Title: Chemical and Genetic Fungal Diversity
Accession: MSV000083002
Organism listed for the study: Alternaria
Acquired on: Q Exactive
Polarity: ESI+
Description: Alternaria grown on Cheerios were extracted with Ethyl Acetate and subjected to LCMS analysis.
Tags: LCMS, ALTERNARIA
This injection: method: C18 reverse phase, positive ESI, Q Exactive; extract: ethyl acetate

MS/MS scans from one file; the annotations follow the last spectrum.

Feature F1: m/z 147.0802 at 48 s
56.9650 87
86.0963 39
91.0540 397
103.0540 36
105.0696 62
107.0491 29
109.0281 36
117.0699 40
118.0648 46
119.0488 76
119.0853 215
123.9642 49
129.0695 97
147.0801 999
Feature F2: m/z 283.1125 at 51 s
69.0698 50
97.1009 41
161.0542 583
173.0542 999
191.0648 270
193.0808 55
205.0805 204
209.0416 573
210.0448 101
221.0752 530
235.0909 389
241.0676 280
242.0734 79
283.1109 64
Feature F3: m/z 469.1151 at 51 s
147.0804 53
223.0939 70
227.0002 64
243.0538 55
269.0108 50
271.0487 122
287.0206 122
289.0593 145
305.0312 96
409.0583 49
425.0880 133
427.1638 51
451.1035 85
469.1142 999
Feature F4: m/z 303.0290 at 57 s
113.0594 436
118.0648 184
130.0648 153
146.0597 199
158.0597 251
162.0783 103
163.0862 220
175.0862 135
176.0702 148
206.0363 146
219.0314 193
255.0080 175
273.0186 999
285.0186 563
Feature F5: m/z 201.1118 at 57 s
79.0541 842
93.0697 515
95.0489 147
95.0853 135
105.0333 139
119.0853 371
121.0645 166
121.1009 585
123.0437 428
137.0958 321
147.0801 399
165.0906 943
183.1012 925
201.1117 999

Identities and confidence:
F1 (147.0802): Assigned ions: 129.0695 C10H9+, 119.0853 C9H11+, 119.0488 C8H7O+, 117.0699 C9H9+, 105.0696 C8H9+, 91.0540 C7H7+. The ion is C10H11O+. Confidence 1.00.
F2 (283.1125): Not annotated.
F3 (469.1151): Unknown.
F4 (303.0290): Ion C12H13Cl2N2O3+, likely [M+H]+ of C12H12Cl2N2O3; structure open. Confidence 0.92.
F5 (201.1118): Main product ions: 183.1012 C10H15O3+, 165.0906 C10H13O2+, 121.1009 C9H13+, 79.0541 C6H7+. The ion is C10H17O4+. Confidence 1.00.
